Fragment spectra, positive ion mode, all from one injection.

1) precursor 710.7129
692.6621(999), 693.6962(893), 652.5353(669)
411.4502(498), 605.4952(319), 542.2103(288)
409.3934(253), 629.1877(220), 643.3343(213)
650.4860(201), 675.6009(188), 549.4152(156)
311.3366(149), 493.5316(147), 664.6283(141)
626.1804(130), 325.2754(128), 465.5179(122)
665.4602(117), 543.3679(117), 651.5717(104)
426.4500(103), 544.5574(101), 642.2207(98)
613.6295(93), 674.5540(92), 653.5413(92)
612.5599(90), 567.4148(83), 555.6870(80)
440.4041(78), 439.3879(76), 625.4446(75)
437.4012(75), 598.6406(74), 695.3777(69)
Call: Unassigned. Eluted at 25.5 min.

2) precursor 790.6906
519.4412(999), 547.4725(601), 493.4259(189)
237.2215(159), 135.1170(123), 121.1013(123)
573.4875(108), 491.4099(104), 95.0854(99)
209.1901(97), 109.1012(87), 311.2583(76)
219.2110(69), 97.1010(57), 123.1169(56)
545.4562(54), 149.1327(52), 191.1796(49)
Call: Peaks explained: 547.4725 C35H63O4+, 519.4412 C33H59O4+, 493.4259 C31H57O4+. Level 3: TG 46:3 | C49H88O6 | [M+NH4]+. Only the total of carbons and double bonds is known. Eluted at 25.9 min.

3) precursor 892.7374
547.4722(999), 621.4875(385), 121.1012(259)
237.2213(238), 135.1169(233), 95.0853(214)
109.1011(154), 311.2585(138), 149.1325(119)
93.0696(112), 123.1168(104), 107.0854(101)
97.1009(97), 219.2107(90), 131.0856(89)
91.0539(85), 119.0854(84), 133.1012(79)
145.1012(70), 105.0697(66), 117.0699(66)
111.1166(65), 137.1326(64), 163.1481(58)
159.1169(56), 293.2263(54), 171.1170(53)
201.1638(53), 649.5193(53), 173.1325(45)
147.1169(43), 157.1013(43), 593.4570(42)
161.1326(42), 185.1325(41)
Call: Main product ions: 621.4875 C41H65O4+, 547.4722 C35H63O4+, 237.2213 C16H29O+, 121.1012 C9H13+. Lipid: TG 54:8 (C57H94O6, [M+NH4]+). Eluted at 26.2 min.

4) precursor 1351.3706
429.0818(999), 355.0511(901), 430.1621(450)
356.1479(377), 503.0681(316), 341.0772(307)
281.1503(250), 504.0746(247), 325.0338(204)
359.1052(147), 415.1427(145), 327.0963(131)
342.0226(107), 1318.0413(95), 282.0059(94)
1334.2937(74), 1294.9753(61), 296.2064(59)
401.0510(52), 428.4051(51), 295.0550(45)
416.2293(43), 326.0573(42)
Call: No annotation. Eluted at 26.3 min.

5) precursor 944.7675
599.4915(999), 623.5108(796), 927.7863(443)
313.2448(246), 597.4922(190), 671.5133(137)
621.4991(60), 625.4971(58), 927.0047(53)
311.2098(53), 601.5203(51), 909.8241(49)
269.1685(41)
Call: Assigned ions: 625.4971 C44H65O2+, 601.5203 C39H69O4+. Composition C61H102NO6+; not identified further. Class: Glycerolipids. Estimated probability 1.00. Eluted at 26.7 min.

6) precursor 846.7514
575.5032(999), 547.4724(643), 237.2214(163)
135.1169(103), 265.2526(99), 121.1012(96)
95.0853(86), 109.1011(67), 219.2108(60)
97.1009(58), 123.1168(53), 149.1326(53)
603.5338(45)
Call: Main product ions: 575.5032 C37H67O4+, 547.4724 C35H63O4+, 237.2214 C16H29O+. Level 3: TG 50:3 | C53H96O6 | [M+NH4]+. Only the total of carbons and double bonds is known. Eluted at 27.0 min.

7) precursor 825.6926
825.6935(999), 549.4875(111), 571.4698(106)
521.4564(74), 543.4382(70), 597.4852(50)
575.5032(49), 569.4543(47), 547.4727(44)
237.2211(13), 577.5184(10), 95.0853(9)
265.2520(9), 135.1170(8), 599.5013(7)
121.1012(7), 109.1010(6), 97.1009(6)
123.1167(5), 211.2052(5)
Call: Ion C51H94NaO6+, likely [M+Na]+ of C51H94O6; structure open. Class: Glycerolipids. Estimated probability 0.99. Eluted at 27.0 min.

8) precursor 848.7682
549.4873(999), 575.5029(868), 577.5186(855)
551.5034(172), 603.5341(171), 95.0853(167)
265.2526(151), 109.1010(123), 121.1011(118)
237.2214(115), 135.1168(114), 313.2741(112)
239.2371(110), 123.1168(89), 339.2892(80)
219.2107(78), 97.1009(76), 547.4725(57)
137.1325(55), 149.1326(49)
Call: Fragment formulas: 575.5029 C37H67O4+, 549.4873 C35H65O4+. Level 3: TG 50:2 | C53H98O6 | [M+NH4]+. Eluted at 27.6 min.

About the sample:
Sample origin: Homo sapiens
Acquired on: LTQ Orbitrap Velos
Method: positive ion mode lipidomics, LC-MS/MS
Time: 24 h post infection
Strain: Huh7 cell line
Treatment: Zika virus infection
Material: cultured cells (lipid extract)
Study: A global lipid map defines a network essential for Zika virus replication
